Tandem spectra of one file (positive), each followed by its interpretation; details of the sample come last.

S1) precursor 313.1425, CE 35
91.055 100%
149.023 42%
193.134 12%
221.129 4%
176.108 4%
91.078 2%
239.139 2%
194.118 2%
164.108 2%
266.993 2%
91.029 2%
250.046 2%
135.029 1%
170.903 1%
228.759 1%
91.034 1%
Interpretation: No confident match or formula. Retention time: 62 s.

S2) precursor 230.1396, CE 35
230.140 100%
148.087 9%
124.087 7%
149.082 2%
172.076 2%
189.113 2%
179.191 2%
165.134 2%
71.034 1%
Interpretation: The ion is C12H16N5+. Class: Diazines. Retention time: 18 s.
Assigned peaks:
  230.140 C12H16N5+ precursor
  189.113 C10H13N4+
  172.076 C9H8N4+•
  149.082 C7H9N4+
  148.087 C8H10N3+
  124.087 C6H10N3+

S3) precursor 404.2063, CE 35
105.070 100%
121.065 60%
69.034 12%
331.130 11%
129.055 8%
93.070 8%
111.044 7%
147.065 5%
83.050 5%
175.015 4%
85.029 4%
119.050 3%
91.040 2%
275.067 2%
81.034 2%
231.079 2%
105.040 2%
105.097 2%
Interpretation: Ion C22H30NO6+, likely [M+NH4]+ of C22H26O6; structure open. Retention time: 92 s.
Assigned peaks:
  147.065 C6H11O4+
  129.055 C6H9O3+
  121.065 C8H9O+
  111.044 C6H7O2+
  105.070 C8H9+
  93.070 C7H9+
  85.029 C4H5O2+
  83.050 C5H7O+
  69.034 C4H5O+
Possible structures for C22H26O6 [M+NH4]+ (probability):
  Cc1ccc(C2OC3COC(c4ccc(C)cc4)OC3C(C(O)CO)O2)cc1, p=0.47
  Cc1ccc(C2OCC(C(O)C(O)C3COC(c4ccc(C)cc4)O3)O2)cc1, p=0.09
  Cc1ccccc1C1OC2COC(c3ccccc3C)OC2C(C(O)CO)O1, p=0.04
  Cc1ccc(C2OCC(C3OC(c4ccc(C)cc4)OC3C(O)CO)O2)cc1, p=0.03
  not listed, p=0.37

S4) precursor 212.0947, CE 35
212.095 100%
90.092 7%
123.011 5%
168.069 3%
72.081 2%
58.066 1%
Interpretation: The ion is C7H18NO4S+. Class: Organic sulfonic acids and derivatives. Retention time: 5 s.
Assigned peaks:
  212.095 C7H18NO4S+ precursor
  168.069 C5H14NO3S+
  123.011 C3H7O3S+
  90.092 C4H12NO+
  72.081 C4H10N+
  58.066 C3H8N+

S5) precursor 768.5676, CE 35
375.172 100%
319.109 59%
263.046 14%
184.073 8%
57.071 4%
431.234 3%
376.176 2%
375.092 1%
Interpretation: Unassigned. Retention time: 93 s.

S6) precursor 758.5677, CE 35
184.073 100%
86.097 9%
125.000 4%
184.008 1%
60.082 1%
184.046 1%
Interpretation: Fragments are those of a phosphatidylcholine. Mass fits PC 34:2, C42H80NO8P, as [M+H]+. Retention time: 84 s.
Assigned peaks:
  184.073 C5H15NO4P+
  86.097 C5H12N+

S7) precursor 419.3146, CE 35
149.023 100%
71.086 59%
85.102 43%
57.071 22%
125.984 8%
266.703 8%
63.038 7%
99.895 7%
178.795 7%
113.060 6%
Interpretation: The ion is C26H43O4+. Class: Benzene and substituted derivatives. Retention time: 25 s.
Assigned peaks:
  149.023 C8H5O3+
  113.060 C6H9O2+
  85.102 C6H13+
  71.086 C5H11+
  57.071 C4H9+

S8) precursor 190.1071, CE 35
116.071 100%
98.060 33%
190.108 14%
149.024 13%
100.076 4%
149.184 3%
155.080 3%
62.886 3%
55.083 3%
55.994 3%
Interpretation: The ion is C8H16NO4+. Class: Carboxylic acids and derivatives. Retention time: 14 s.
Assigned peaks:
  190.108 C8H16NO4+ precursor
  116.071 C5H10NO2+
  98.060 C5H8NO+

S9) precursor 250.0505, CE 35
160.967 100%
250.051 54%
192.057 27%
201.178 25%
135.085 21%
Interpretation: The ion is C7H17KNO4S+. Another ion of the same compound would help confirm this. Retention time: 34 s.
Assigned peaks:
  250.051 C7H17KNO4S+ precursor
  160.967 C3H6KO3S+

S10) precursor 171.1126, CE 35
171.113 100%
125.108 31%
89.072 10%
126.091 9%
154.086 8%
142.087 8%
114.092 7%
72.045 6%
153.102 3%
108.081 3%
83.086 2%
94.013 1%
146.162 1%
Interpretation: The ion is C8H15N2O2+. Retention time: 28 s.
Assigned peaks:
  171.113 C8H15N2O2+ precursor
  154.086 C8H12NO2+
  153.102 C8H13N2O+
  142.087 C7H12NO2+
  126.091 C7H12NO+
  125.108 C7H13N2+
  114.092 C6H12NO+
  108.081 C7H10N+
  89.072 C3H9N2O+
  83.086 C6H11+
  72.045 C3H6NO+
Possible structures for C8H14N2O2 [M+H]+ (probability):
  1,5-diazecane-2,6-dione, O=C1CCCCNC(=O)CCN1, p=0.10
  not listed, p=0.90

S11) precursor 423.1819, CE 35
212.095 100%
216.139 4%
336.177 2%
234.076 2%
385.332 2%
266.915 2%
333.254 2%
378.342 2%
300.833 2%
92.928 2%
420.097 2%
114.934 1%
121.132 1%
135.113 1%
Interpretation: The ion is C14H35N2O8S2+. Another ion of the same compound would help confirm this. Retention time: 48 s.
Assigned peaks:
  216.139 C14H18NO+
  212.095 C7H18NO4S+

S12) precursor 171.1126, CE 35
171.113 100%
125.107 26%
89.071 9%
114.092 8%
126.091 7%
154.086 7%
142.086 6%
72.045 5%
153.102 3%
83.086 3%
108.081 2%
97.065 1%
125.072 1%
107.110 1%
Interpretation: The ion is C8H15N2O2+. Retention time: 5 s.
Assigned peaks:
  171.113 C8H15N2O2+ precursor
  154.086 C8H12NO2+
  153.102 C8H13N2O+
  142.086 C7H12NO2+
  126.091 C7H12NO+
  125.107 C7H13N2+
  114.092 C6H12NO+
  108.081 C7H10N+
  89.071 C3H9N2O+
  83.086 C6H11+
  72.045 C3H6NO+
Possible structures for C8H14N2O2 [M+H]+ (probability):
  1,5-diazecane-2,6-dione, O=C1CCCCNC(=O)CCN1, p=0.10
  not listed, p=0.90

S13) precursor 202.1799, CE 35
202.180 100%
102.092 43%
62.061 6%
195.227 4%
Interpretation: The ion is C11H24NO2+. Retention time: 68 s.
Assigned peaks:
  202.180 C11H24NO2+ precursor
  102.092 C5H12NO+
  62.061 C2H8NO+
Possible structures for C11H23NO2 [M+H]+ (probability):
  4-Hydroxy-1-(2-hydroxyethyl)-2,2,6,6-tetramethylpiperidine, CC1(C)CC(O)CC(C)(C)N1CCO, p=0.24
  not listed, p=0.76

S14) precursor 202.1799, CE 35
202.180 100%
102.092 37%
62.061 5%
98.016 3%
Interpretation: The ion is C11H24NO2+. Retention time: 21 s.
Assigned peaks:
  202.180 C11H24NO2+ precursor
  102.092 C5H12NO+
  62.061 C2H8NO+
Possible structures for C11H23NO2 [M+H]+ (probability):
  4-Hydroxy-1-(2-hydroxyethyl)-2,2,6,6-tetramethylpiperidine, CC1(C)CC(O)CC(C)(C)N1CCO, p=0.23
  not listed, p=0.77

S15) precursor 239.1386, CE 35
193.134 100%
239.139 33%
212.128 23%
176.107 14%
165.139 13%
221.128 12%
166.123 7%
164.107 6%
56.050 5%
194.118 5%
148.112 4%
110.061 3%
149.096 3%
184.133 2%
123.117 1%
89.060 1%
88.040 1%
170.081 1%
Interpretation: The ion is C12H19N2O3+. Class: Carboxylic acids and derivatives. Retention time: 31 s.
Assigned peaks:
  239.139 C12H19N2O3+ precursor
  221.128 C12H17N2O2+
  212.128 C11H18NO3+
  194.118 C11H16NO2+
  193.134 C11H17N2O+
  176.107 C11H14NO+
  166.123 C10H16NO+
  165.139 C10H17N2+
  164.107 C10H14NO+
  148.112 C10H14N+
  56.050 C3H6N+
Possible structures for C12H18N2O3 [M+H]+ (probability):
  O=C(O)C1C2CNCC(C2)C2CCCC(=O)N21, p=0.04
  2-amino-6-(2-formyl-5-methylpyrrol-1-yl)hexanoic acid, Cc1ccc(C=O)n1CCCCC(N)C(=O)O (in silico), p=0.04
  O=C(O)C1CC2(CN1)CC1(CCCC1)NC2=O, p=0.03
  not listed, p=0.89

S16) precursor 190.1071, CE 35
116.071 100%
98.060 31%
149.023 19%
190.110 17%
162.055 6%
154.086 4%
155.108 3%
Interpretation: The ion is C8H16NO4+. Class: Carboxylic acids and derivatives. Retention time: 38 s.
Assigned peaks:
  190.110 C8H16NO4+ precursor
  154.086 C8H12NO2+
  116.071 C5H10NO2+
  98.060 C5H8NO+

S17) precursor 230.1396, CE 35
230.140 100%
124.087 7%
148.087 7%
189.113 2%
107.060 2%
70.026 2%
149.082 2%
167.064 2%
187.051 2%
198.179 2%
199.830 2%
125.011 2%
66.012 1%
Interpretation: The ion is C12H16N5+. Class: Diazines. Retention time: 41 s.
Assigned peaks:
  230.140 C12H16N5+ precursor
  189.113 C10H13N4+
  149.082 C7H9N4+
  148.087 C8H10N3+
  124.087 C6H10N3+
  107.060 C6H7N2+

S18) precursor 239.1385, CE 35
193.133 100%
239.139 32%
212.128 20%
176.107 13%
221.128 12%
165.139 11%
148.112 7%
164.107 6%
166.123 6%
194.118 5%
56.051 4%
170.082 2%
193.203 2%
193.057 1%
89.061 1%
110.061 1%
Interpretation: The ion is C12H19N2O3+. Class: Carboxylic acids and derivatives. Retention time: 8 s.
Assigned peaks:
  239.139 C12H19N2O3+ precursor
  221.128 C12H17N2O2+
  212.128 C11H18NO3+
  194.118 C11H16NO2+
  193.133 C11H17N2O+
  176.107 C11H14NO+
  166.123 C10H16NO+
  165.139 C10H17N2+
  164.107 C10H14NO+
  148.112 C10H14N+
Possible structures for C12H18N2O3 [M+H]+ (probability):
  O=C(O)C1C2CNCC(C2)C2CCCC(=O)N21, p=0.04
  2-amino-6-(2-formyl-5-methylpyrrol-1-yl)hexanoic acid, Cc1ccc(C=O)n1CCCCC(N)C(=O)O (in silico), p=0.04
  O=C(O)C1CC2(CN1)CC1(CCCC1)NC2=O, p=0.03
  not listed, p=0.89

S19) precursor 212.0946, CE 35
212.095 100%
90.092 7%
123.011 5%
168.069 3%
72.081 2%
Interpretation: The ion is C7H18NO4S+. Class: Organic sulfonic acids and derivatives. Retention time: 58 s.
Assigned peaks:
  212.095 C7H18NO4S+ precursor
  168.069 C5H14NO3S+
  123.011 C3H7O3S+
  90.092 C4H12NO+
  72.081 C4H10N+
Possible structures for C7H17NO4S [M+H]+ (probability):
  C[N+](C)(CCO)CCCS(=O)(=O)[O-], p=0.30
  not listed, p=0.70

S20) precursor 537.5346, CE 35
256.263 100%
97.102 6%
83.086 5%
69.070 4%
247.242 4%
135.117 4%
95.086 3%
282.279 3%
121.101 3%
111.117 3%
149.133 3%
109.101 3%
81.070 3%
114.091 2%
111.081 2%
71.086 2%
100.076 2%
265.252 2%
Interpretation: The ion is C34H69N2O2+. Class: Fatty Acyls. Retention time: 93 s.
Assigned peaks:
  256.263 C16H34NO+
  97.102 C7H13+
  83.086 C6H11+
  69.070 C5H9+

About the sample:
Organism: Mus musculus
Instrument: Thermo Q Exactive Orbitrap
Sample: material: fetal heart; health: diabetic pregnancy (hyperglycemic); time: embryonic day 12; genotype: Akita diabetic dam; treatment: 13C-glucose infusion of dam for 3 hours; chromatography: HILIC; SeQuant ZIC-HILIC (150 x 2.1mm,5um)
Study: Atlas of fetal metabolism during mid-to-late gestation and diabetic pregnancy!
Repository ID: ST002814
